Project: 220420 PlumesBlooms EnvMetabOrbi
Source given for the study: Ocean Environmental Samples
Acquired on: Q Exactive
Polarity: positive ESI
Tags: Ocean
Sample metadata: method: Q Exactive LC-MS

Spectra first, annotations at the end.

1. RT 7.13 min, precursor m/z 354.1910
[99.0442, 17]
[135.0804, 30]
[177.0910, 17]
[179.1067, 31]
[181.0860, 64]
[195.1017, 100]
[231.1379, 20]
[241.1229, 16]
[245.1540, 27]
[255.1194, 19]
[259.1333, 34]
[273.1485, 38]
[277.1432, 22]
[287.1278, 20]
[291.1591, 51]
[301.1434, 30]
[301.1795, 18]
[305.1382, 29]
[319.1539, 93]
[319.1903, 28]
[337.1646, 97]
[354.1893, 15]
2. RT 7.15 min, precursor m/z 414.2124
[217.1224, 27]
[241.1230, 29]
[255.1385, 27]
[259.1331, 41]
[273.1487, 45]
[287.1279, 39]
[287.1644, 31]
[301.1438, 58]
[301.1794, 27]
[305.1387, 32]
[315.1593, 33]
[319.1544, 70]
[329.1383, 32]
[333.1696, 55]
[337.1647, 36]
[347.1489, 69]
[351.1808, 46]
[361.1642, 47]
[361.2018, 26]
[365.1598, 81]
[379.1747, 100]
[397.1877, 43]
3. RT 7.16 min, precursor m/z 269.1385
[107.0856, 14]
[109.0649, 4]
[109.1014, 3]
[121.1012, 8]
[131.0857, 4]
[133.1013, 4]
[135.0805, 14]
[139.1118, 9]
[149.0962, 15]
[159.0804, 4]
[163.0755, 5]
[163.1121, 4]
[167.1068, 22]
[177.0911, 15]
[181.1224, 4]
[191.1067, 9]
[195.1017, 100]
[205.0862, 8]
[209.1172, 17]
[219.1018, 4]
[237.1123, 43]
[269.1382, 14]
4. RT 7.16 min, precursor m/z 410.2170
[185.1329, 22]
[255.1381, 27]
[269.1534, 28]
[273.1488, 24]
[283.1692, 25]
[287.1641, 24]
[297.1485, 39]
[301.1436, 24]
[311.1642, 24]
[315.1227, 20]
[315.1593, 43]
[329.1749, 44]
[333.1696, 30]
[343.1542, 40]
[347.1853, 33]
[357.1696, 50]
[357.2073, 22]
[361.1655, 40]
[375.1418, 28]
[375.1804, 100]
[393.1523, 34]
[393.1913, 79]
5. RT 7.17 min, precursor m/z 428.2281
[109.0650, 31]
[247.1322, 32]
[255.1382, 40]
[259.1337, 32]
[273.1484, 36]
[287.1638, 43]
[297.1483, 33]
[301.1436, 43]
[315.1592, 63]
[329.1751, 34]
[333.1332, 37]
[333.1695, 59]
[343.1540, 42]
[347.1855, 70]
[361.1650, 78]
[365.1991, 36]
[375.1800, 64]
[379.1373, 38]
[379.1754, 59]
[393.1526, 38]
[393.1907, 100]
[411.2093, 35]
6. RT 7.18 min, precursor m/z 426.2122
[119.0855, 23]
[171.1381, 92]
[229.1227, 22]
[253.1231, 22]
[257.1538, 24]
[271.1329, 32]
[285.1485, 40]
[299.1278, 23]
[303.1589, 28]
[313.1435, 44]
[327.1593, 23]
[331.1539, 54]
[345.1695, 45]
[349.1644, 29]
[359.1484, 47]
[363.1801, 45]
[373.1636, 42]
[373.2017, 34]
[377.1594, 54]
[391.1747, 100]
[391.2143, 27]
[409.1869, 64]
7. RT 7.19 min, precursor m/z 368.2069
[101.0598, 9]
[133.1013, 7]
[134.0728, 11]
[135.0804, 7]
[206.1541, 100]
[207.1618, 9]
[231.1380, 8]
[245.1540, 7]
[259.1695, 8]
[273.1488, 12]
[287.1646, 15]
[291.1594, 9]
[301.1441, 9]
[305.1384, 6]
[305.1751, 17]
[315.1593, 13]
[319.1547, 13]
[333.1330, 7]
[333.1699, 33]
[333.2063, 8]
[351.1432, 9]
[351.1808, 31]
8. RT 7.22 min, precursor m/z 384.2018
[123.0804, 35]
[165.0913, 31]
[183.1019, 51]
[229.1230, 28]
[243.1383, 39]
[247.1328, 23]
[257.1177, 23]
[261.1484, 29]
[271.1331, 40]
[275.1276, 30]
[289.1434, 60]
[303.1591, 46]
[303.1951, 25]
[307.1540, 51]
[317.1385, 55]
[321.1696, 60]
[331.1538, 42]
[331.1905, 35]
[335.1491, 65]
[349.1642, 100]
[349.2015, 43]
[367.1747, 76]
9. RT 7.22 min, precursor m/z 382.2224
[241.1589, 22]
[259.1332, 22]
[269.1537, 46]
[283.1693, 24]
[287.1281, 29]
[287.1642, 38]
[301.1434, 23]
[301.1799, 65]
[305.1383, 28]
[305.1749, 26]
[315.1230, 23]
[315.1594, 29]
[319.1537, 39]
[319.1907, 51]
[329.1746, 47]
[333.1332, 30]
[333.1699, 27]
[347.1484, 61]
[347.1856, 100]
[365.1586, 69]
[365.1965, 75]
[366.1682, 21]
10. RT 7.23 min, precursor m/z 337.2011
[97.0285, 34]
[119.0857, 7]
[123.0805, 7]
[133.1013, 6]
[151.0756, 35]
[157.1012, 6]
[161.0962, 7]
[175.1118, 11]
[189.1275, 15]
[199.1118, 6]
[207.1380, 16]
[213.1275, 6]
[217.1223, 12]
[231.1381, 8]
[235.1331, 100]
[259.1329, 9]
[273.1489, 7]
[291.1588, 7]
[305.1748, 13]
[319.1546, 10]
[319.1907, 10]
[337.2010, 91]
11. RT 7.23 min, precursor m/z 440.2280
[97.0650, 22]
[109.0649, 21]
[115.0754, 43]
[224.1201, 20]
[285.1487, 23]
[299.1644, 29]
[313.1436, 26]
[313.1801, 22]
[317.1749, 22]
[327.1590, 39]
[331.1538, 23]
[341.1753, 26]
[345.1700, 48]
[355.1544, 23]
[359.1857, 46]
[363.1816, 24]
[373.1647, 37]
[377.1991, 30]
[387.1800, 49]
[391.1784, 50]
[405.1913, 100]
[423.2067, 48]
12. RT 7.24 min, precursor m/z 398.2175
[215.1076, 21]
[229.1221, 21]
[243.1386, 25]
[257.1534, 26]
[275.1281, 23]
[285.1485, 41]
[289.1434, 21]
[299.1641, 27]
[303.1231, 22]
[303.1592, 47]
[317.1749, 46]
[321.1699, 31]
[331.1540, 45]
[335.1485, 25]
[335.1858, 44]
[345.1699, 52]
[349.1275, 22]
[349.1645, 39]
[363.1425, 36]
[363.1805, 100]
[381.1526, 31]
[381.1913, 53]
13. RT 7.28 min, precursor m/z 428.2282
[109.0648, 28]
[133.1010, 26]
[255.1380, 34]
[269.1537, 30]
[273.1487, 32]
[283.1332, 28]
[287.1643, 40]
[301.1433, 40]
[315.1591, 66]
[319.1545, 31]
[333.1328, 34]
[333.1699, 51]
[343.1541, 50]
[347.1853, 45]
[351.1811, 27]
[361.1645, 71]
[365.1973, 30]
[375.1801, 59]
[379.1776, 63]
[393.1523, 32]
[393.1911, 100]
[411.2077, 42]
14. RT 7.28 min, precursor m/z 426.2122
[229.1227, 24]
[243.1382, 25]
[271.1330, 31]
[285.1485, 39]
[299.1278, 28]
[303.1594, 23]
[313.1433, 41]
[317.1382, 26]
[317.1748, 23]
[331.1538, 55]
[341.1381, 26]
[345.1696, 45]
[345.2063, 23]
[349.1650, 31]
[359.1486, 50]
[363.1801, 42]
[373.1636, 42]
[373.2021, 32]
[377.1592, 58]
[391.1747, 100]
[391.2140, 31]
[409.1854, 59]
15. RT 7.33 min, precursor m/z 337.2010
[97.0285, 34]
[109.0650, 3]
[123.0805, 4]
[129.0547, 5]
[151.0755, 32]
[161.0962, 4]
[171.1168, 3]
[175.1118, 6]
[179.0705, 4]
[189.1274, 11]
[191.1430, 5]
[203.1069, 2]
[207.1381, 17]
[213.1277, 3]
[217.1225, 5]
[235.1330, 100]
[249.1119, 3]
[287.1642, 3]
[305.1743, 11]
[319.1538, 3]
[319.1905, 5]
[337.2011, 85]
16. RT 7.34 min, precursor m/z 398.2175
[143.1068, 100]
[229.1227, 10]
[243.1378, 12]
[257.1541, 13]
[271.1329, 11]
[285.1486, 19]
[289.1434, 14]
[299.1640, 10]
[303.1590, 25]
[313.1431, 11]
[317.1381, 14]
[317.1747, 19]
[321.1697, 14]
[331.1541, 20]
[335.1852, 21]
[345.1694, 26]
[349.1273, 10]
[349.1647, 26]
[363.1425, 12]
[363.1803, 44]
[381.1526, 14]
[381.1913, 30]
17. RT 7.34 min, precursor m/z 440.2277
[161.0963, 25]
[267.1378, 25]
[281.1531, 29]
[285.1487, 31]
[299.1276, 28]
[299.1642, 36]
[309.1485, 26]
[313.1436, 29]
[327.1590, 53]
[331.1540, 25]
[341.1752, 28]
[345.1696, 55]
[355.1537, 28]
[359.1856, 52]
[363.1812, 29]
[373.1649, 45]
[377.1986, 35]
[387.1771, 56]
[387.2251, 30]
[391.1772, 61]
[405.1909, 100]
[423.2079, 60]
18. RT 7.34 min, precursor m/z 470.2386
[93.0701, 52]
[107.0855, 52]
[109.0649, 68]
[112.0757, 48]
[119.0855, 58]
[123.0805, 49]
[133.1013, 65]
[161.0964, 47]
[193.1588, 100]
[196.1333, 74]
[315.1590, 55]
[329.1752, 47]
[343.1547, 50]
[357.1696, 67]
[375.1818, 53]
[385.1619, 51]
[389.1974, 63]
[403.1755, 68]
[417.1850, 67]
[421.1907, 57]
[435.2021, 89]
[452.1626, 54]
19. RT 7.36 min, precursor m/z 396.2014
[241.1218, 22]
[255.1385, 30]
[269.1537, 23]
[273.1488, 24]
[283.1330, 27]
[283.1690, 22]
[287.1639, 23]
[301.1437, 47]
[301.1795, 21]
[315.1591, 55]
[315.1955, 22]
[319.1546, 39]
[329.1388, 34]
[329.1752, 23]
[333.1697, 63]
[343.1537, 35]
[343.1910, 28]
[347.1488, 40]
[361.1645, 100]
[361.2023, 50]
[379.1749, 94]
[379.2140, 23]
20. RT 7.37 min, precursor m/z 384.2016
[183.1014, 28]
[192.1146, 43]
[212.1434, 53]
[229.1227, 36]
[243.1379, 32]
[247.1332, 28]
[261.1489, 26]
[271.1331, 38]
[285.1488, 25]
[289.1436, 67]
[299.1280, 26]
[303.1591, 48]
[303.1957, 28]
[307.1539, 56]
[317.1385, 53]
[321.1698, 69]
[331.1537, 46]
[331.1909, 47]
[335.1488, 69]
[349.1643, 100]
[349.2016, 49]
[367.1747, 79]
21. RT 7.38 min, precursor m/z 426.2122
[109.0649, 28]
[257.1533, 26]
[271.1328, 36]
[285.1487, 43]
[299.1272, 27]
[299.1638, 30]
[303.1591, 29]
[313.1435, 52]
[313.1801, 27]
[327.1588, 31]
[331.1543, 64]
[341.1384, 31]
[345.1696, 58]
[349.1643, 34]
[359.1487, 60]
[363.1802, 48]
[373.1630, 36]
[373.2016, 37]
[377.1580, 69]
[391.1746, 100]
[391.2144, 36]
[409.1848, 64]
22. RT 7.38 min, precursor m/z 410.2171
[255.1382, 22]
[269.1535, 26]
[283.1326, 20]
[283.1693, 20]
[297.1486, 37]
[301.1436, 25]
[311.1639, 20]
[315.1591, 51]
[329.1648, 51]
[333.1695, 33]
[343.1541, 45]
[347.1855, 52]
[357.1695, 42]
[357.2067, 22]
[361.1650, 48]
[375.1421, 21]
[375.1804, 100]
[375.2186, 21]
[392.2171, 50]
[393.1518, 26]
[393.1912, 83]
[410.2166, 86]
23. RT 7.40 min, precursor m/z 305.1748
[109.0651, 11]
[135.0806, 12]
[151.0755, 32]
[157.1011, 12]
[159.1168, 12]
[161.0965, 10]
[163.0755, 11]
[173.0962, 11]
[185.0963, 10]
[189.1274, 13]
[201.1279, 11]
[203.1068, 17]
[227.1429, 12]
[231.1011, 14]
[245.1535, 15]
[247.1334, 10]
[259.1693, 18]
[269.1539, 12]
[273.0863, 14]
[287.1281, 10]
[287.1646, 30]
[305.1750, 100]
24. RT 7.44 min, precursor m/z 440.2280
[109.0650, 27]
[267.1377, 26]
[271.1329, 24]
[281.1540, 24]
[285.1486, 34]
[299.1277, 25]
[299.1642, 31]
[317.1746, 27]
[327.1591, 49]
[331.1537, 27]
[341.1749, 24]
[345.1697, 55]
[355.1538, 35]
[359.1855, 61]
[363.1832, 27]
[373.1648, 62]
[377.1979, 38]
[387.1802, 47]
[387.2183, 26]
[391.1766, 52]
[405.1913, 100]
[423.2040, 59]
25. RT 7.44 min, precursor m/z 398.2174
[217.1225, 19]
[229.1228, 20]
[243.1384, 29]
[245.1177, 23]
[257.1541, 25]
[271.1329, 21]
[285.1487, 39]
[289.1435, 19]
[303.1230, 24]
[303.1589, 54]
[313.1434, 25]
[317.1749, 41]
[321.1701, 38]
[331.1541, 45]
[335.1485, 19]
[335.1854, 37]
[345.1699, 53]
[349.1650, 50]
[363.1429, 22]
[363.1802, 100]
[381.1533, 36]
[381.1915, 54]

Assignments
1 (354.1910): Ion C18H28NO6+, likely [M+NH4]+ of C18H24O6; structure open. (p = 0.94).
Peak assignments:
m/z 99.0442 C5H7O2+
m/z 135.0804 C9H11O+
m/z 177.0910 C11H13O2+
m/z 179.1067 C11H15O2+
m/z 181.0860 C10H13O3+
m/z 195.1017 C11H15O3+
m/z 231.1379 C15H19O2+
m/z 241.1229 C16H17O2+
m/z 245.1540 C16H21O2+
m/z 259.1333 C16H19O3+
m/z 273.1485 C17H21O3+
m/z 277.1432 C16H21O4+
m/z 287.1278 C17H19O4+
m/z 291.1591 C17H23O4+
m/z 301.1434 C18H21O4+
m/z 305.1382 C17H21O5+
m/z 319.1539 C18H23O5+
m/z 337.1646 C18H25O6+
m/z 354.1893 C18H28NO6+ precursor
2 (414.2124): Ion C20H32NO8+, likely [M+NH4]+ of C20H28O8; structure open. (p = 0.97).
Peak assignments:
m/z 217.1224 C14H17O2+
m/z 255.1385 C17H19O2+
m/z 273.1487 C17H21O3+
m/z 287.1279 C17H19O4+
m/z 287.1644 C18H23O3+
m/z 301.1438 C18H21O4+
m/z 301.1794 C19H25O3+
m/z 305.1387 C17H21O5+
m/z 315.1593 C19H23O4+
m/z 319.1544 C18H23O5+
m/z 329.1383 C19H21O5+
m/z 333.1696 C19H25O5+
m/z 337.1647 C18H25O6+
m/z 347.1489 C19H23O6+
m/z 351.1808 C19H27O6+
m/z 361.1642 C20H25O6+
m/z 365.1598 C19H25O7+
m/z 379.1747 C20H27O7+
3 (269.1385): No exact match. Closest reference: Methyl jasmonate, CCC=CCC1C(=O)CCC1CC(=O)OC ([M+H]+ 225.1485), shifted by +43.9898 (+CO2). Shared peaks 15, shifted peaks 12. So [M+H]+ of C14H20O5. Treat the relationship as a lead only.
Peak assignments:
m/z 107.0856 C8H11+
m/z 109.0649 C7H9O+
m/z 109.1014 C8H13+
m/z 121.1012 C9H13+
m/z 131.0857 C10H11+
m/z 133.1013 C10H13+
m/z 149.0962 C10H13O+
m/z 163.0755 C10H11O2+
m/z 167.1068 C10H15O2+
m/z 177.0911 C11H13O2+
m/z 191.1067 C12H15O2+
m/z 195.1017 C11H15O3+
m/z 209.1172 C12H17O3+
m/z 219.1018 C13H15O3+
m/z 237.1123 C13H17O4+
m/z 269.1382 C14H21O5+ precursor
4 (410.2170): Ion C21H32NO7+, likely [M+NH4]+ of C21H28O7; structure open.
Peak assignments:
m/z 185.1329 C14H17+
m/z 269.1534 C18H21O2+
m/z 273.1488 C17H21O3+
m/z 283.1692 C19H23O2+
m/z 287.1641 C18H23O3+
m/z 297.1485 C19H21O3+
m/z 301.1436 C18H21O4+
m/z 311.1642 C20H23O3+
m/z 315.1227 C18H19O5+
m/z 315.1593 C19H23O4+
m/z 329.1749 C20H25O4+
m/z 333.1696 C19H25O5+
m/z 343.1542 C20H23O5+
m/z 347.1853 C20H27O5+
m/z 357.1696 C21H25O5+
m/z 361.1655 C20H25O6+
m/z 375.1804 C21H27O6+
m/z 393.1913 C21H29O7+
5 (428.2281): Ion C21H34NO8+, likely [M+NH4]+ of C21H30O8; structure open.
Peak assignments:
m/z 109.0650 C7H9O+
m/z 247.1322 C15H19O3+
m/z 287.1638 C18H23O3+
m/z 297.1483 C19H21O3+
m/z 301.1436 C18H21O4+
m/z 315.1592 C19H23O4+
m/z 329.1751 C20H25O4+
m/z 333.1332 C18H21O6+
m/z 333.1695 C19H25O5+
m/z 343.1540 C20H23O5+
m/z 347.1855 C20H27O5+
m/z 361.1650 C20H25O6+
m/z 375.1800 C21H27O6+
m/z 379.1754 C20H27O7+
m/z 393.1907 C21H29O7+
6 (426.2122): Ion C21H32NO8+, likely [M+NH4]+ of C21H28O8; structure open.
Peak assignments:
m/z 119.0855 C9H11+
m/z 171.1381 C10H19O2+
m/z 229.1227 C15H17O2+
m/z 257.1538 C17H21O2+
m/z 285.1485 C18H21O3+
m/z 299.1278 C18H19O4+
m/z 303.1589 C18H23O4+
m/z 313.1435 C19H21O4+
m/z 327.1593 C20H23O4+
m/z 331.1539 C19H23O5+
m/z 345.1695 C20H25O5+
m/z 349.1644 C19H25O6+
m/z 359.1484 C20H23O6+
m/z 363.1801 C20H27O6+
m/z 377.1594 C20H25O7+
m/z 391.1747 C21H27O7+
m/z 409.1869 C21H29O8+
7 (368.2069): The ion is C19H30NO6+. (p = 1.00).
Peak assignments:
m/z 101.0598 C5H9O2+
m/z 133.1013 C10H13+
m/z 134.0728 C9H10O+•
m/z 135.0804 C9H11O+
m/z 206.1541 C13H20NO+
m/z 231.1380 C15H19O2+
m/z 245.1540 C16H21O2+
m/z 259.1695 C17H23O2+
m/z 273.1488 C17H21O3+
m/z 287.1646 C18H23O3+
m/z 291.1594 C17H23O4+
m/z 301.1441 C18H21O4+
m/z 305.1384 C17H21O5+
m/z 305.1751 C18H25O4+
m/z 315.1593 C19H23O4+
m/z 319.1547 C18H23O5+
m/z 333.1699 C19H25O5+
m/z 351.1808 C19H27O6+
8 (384.2018): Ion C19H30NO7+, likely [M+NH4]+ of C19H26O7; structure open.
Peak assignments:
m/z 123.0804 C8H11O+
m/z 165.0913 C10H13O2+
m/z 183.1019 C10H15O3+
m/z 243.1383 C16H19O2+
m/z 247.1328 C15H19O3+
m/z 257.1177 C16H17O3+
m/z 261.1484 C16H21O3+
m/z 271.1331 C17H19O3+
m/z 275.1276 C16H19O4+
m/z 289.1434 C17H21O4+
m/z 303.1591 C18H23O4+
m/z 307.1540 C17H23O5+
m/z 317.1385 C18H21O5+
m/z 321.1696 C18H25O5+
m/z 331.1538 C19H23O5+
m/z 335.1491 C18H23O6+
m/z 349.1642 C19H25O6+
m/z 367.1747 C19H27O7+
9 (382.2224): Ion C20H32NO6+, likely [M+NH4]+ of C20H28O6; structure open.
Peak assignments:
m/z 241.1589 C17H21O+
m/z 269.1537 C18H21O2+
m/z 283.1693 C19H23O2+
m/z 287.1281 C17H19O4+
m/z 287.1642 C18H23O3+
m/z 301.1434 C18H21O4+
m/z 301.1799 C19H25O3+
m/z 305.1383 C17H21O5+
m/z 305.1749 C18H25O4+
m/z 315.1594 C19H23O4+
m/z 319.1537 C18H23O5+
m/z 319.1907 C19H27O4+
m/z 329.1746 C20H25O4+
m/z 333.1699 C19H25O5+
m/z 347.1856 C20H27O5+
m/z 365.1965 C20H29O6+
10 (337.2011): The ion is C19H29O5+.
Peak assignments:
m/z 97.0285 C5H5O2+
m/z 119.0857 C9H11+
m/z 123.0805 C8H11O+
m/z 133.1013 C10H13+
m/z 151.0756 C9H11O2+
m/z 157.1012 C12H13+
m/z 161.0962 C11H13O+
m/z 175.1118 C12H15O+
m/z 189.1275 C13H17O+
m/z 207.1380 C13H19O2+
m/z 217.1223 C14H17O2+
m/z 231.1381 C15H19O2+
m/z 235.1331 C14H19O3+
m/z 259.1329 C16H19O3+
m/z 273.1489 C17H21O3+
m/z 291.1588 C17H23O4+
m/z 305.1748 C18H25O4+
m/z 319.1907 C19H27O4+
m/z 337.2010 C19H29O5+ precursor
11 (440.2280): The ion is C22H34NO8+. (p = 1.00).
Peak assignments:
m/z 97.0650 C6H9O+
m/z 109.0649 C7H9O+
m/z 115.0754 C6H11O2+
m/z 224.1201 C16H16O+•
m/z 299.1644 C19H23O3+
m/z 313.1436 C19H21O4+
m/z 313.1801 C20H25O3+
m/z 317.1749 C19H25O4+
m/z 327.1590 C20H23O4+
m/z 331.1538 C19H23O5+
m/z 341.1753 C21H25O4+
m/z 345.1700 C20H25O5+
m/z 355.1544 C21H23O5+
m/z 359.1857 C21H27O5+
m/z 373.1647 C21H25O6+
m/z 387.1800 C22H27O6+
m/z 405.1913 C22H29O7+
12 (398.2175): Ion C20H32NO7+, likely [M+NH4]+ of C20H28O7; structure open. (p = 0.96).
Peak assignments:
m/z 215.1076 C14H15O2+
m/z 257.1534 C17H21O2+
m/z 285.1485 C18H21O3+
m/z 289.1434 C17H21O4+
m/z 299.1641 C19H23O3+
m/z 303.1231 C17H19O5+
m/z 303.1592 C18H23O4+
m/z 317.1749 C19H25O4+
m/z 321.1699 C18H25O5+
m/z 331.1540 C19H23O5+
m/z 335.1485 C18H23O6+
m/z 335.1858 C19H27O5+
m/z 345.1699 C20H25O5+
m/z 349.1645 C19H25O6+
m/z 363.1805 C20H27O6+
m/z 381.1913 C20H29O7+
13 (428.2282): Ion C21H34NO8+, likely [M+NH4]+ of C21H30O8; structure open. (p = 0.97).
Peak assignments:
m/z 109.0648 C7H9O+
m/z 133.1010 C10H13+
m/z 269.1537 C18H21O2+
m/z 283.1332 C18H19O3+
m/z 287.1643 C18H23O3+
m/z 301.1433 C18H21O4+
m/z 315.1591 C19H23O4+
m/z 319.1545 C18H23O5+
m/z 333.1328 C18H21O6+
m/z 333.1699 C19H25O5+
m/z 343.1541 C20H23O5+
m/z 347.1853 C20H27O5+
m/z 351.1811 C19H27O6+
m/z 361.1645 C20H25O6+
m/z 375.1801 C21H27O6+
m/z 393.1911 C21H29O7+
14 (426.2122): Ion C21H32NO8+, likely [M+NH4]+ of C21H28O8; structure open.
Peak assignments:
m/z 229.1227 C15H17O2+
m/z 243.1382 C16H19O2+
m/z 285.1485 C18H21O3+
m/z 299.1278 C18H19O4+
m/z 303.1594 C18H23O4+
m/z 313.1433 C19H21O4+
m/z 317.1382 C18H21O5+
m/z 317.1748 C19H25O4+
m/z 331.1538 C19H23O5+
m/z 341.1381 C20H21O5+
m/z 345.1696 C20H25O5+
m/z 349.1650 C19H25O6+
m/z 359.1486 C20H23O6+
m/z 363.1801 C20H27O6+
m/z 377.1592 C20H25O7+
m/z 391.1747 C21H27O7+
m/z 409.1854 C21H29O8+
15 (337.2010): The ion is C19H29O5+.
Peak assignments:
m/z 97.0285 C5H5O2+
m/z 123.0805 C8H11O+
m/z 129.0547 C6H9O3+
m/z 151.0755 C9H11O2+
m/z 175.1118 C12H15O+
m/z 179.0705 C10H11O3+
m/z 189.1274 C13H17O+
m/z 191.1430 C13H19O+
m/z 207.1381 C13H19O2+
m/z 217.1225 C14H17O2+
m/z 235.1330 C14H19O3+
m/z 305.1743 C18H25O4+
m/z 319.1905 C19H27O4+
m/z 337.2011 C19H29O5+ precursor
16 (398.2175): Ion C20H32NO7+, likely [M+NH4]+ of C20H28O7; structure open.
Peak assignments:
m/z 143.1068 C8H15O2+
m/z 257.1541 C17H21O2+
m/z 271.1329 C17H19O3+
m/z 285.1486 C18H21O3+
m/z 289.1434 C17H21O4+
m/z 299.1640 C19H23O3+
m/z 303.1590 C18H23O4+
m/z 313.1431 C19H21O4+
m/z 317.1381 C18H21O5+
m/z 317.1747 C19H25O4+
m/z 321.1697 C18H25O5+
m/z 331.1541 C19H23O5+
m/z 335.1852 C19H27O5+
m/z 345.1694 C20H25O5+
m/z 349.1647 C19H25O6+
m/z 363.1803 C20H27O6+
m/z 381.1913 C20H29O7+
17 (440.2277): The ion is C22H34NO8+.
Peak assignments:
m/z 161.0963 C11H13O+
m/z 281.1531 C19H21O2+
m/z 299.1642 C19H23O3+
m/z 309.1485 C20H21O3+
m/z 313.1436 C19H21O4+
m/z 327.1590 C20H23O4+
m/z 331.1540 C19H23O5+
m/z 341.1752 C21H25O4+
m/z 345.1696 C20H25O5+
m/z 355.1537 C21H23O5+
m/z 359.1856 C21H27O5+
m/z 363.1812 C20H27O6+
m/z 373.1649 C21H25O6+
m/z 387.2251 C19H33NO7+•
m/z 405.1909 C22H29O7+
18 (470.2386): The ion is C23H36NO9+. (p = 1.00).
Peak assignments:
m/z 93.0701 C7H9+
m/z 107.0855 C8H11+
m/z 109.0649 C7H9O+
m/z 119.0855 C9H11+
m/z 123.0805 C8H11O+
m/z 133.1013 C10H13+
m/z 161.0964 C11H13O+
m/z 193.1588 C13H21O+
m/z 196.1333 C11H18NO2+
m/z 329.1752 C20H25O4+
m/z 343.1547 C20H23O5+
m/z 357.1696 C21H25O5+
m/z 403.1755 C22H27O7+
m/z 435.2021 C23H31O8+
19 (396.2014): Ion C20H30NO7+, likely [M+NH4]+ of C20H26O7; structure open. (p = 0.94).
Peak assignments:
m/z 255.1385 C17H19O2+
m/z 269.1537 C18H21O2+
m/z 273.1488 C17H21O3+
m/z 283.1330 C18H19O3+
m/z 283.1690 C19H23O2+
m/z 287.1639 C18H23O3+
m/z 301.1437 C18H21O4+
m/z 301.1795 C19H25O3+
m/z 315.1591 C19H23O4+
m/z 319.1546 C18H23O5+
m/z 329.1388 C19H21O5+
m/z 333.1697 C19H25O5+
m/z 343.1537 C20H23O5+
m/z 347.1488 C19H23O6+
m/z 361.1645 C20H25O6+
m/z 379.1749 C20H27O7+
20 (384.2016): Ion C19H30NO7+, likely [M+NH4]+ of C19H26O7; structure open.
Peak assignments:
m/z 183.1014 C10H15O3+
m/z 192.1146 C12H16O2+•
m/z 243.1379 C16H19O2+
m/z 247.1332 C15H19O3+
m/z 261.1489 C16H21O3+
m/z 271.1331 C17H19O3+
m/z 285.1488 C18H21O3+
m/z 289.1436 C17H21O4+
m/z 299.1280 C18H19O4+
m/z 303.1591 C18H23O4+
m/z 307.1539 C17H23O5+
m/z 317.1385 C18H21O5+
m/z 321.1698 C18H25O5+
m/z 331.1537 C19H23O5+
m/z 335.1488 C18H23O6+
m/z 349.1643 C19H25O6+
m/z 367.1747 C19H27O7+
21 (426.2122): Ion C21H32NO8+, likely [M+NH4]+ of C21H28O8; structure open.
Peak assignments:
m/z 109.0649 C7H9O+
m/z 257.1533 C17H21O2+
m/z 285.1487 C18H21O3+
m/z 299.1272 C18H19O4+
m/z 299.1638 C19H23O3+
m/z 303.1591 C18H23O4+
m/z 313.1435 C19H21O4+
m/z 313.1801 C20H25O3+
m/z 327.1588 C20H23O4+
m/z 331.1543 C19H23O5+
m/z 341.1384 C20H21O5+
m/z 345.1696 C20H25O5+
m/z 349.1643 C19H25O6+
m/z 359.1487 C20H23O6+
m/z 363.1802 C20H27O6+
m/z 391.1746 C21H27O7+
m/z 409.1848 C21H29O8+
22 (410.2171): Ion C21H32NO7+, likely [M+NH4]+ of C21H28O7; structure open. (p = 0.93).
Peak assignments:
m/z 269.1535 C18H21O2+
m/z 283.1326 C18H19O3+
m/z 283.1693 C19H23O2+
m/z 297.1486 C19H21O3+
m/z 301.1436 C18H21O4+
m/z 311.1639 C20H23O3+
m/z 315.1591 C19H23O4+
m/z 333.1695 C19H25O5+
m/z 343.1541 C20H23O5+
m/z 347.1855 C20H27O5+
m/z 357.1695 C21H25O5+
m/z 361.1650 C20H25O6+
m/z 375.1804 C21H27O6+
m/z 393.1912 C21H29O7+
m/z 410.2166 C21H32NO7+ precursor
23 (305.1748): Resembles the [M+H]+ spectrum of parthenolide (C=C1C(=O)OC2C1CCC(C)=CCCC1(C)OC21, m/z 249.1485); the precursor differs by +C3H4O. (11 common, 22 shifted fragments) Ion C18H25O4+, neutral C18H24O4. The link is tentative.
Peak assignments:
m/z 109.0651 C7H9O+
m/z 135.0806 C9H11O+
m/z 151.0755 C9H11O2+
m/z 157.1011 C12H13+
m/z 159.1168 C12H15+
m/z 161.0965 C11H13O+
m/z 173.0962 C12H13O+
m/z 185.0963 C13H13O+
m/z 189.1274 C13H17O+
m/z 201.1279 C14H17O+
m/z 203.1068 C13H15O2+
m/z 227.1429 C16H19O+
m/z 231.1011 C14H15O3+
m/z 245.1535 C16H21O2+
m/z 247.1334 C15H19O3+
m/z 259.1693 C17H23O2+
m/z 269.1539 C18H21O2+
m/z 287.1646 C18H23O3+
m/z 305.1750 C18H25O4+ precursor
24 (440.2280): Ion C22H34NO8+, likely [M+NH4]+ of C22H30O8; structure open.
Peak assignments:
m/z 109.0650 C7H9O+
m/z 281.1540 C19H21O2+
m/z 299.1642 C19H23O3+
m/z 317.1746 C19H25O4+
m/z 327.1591 C20H23O4+
m/z 331.1537 C19H23O5+
m/z 341.1749 C21H25O4+
m/z 345.1697 C20H25O5+
m/z 355.1538 C21H23O5+
m/z 359.1855 C21H27O5+
m/z 373.1648 C21H25O6+
m/z 387.1802 C22H27O6+
m/z 405.1913 C22H29O7+
25 (398.2174): Ion C20H32NO7+, likely [M+NH4]+ of C20H28O7; structure open. (p = 0.97).
Peak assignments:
m/z 217.1225 C14H17O2+
m/z 257.1541 C17H21O2+
m/z 271.1329 C17H19O3+
m/z 285.1487 C18H21O3+
m/z 289.1435 C17H21O4+
m/z 303.1230 C17H19O5+
m/z 303.1589 C18H23O4+
m/z 313.1434 C19H21O4+
m/z 317.1749 C19H25O4+
m/z 321.1701 C18H25O5+
m/z 331.1541 C19H23O5+
m/z 335.1485 C18H23O6+
m/z 335.1854 C19H27O5+
m/z 345.1699 C20H25O5+
m/z 349.1650 C19H25O6+
m/z 363.1802 C20H27O6+
m/z 381.1915 C20H29O7+
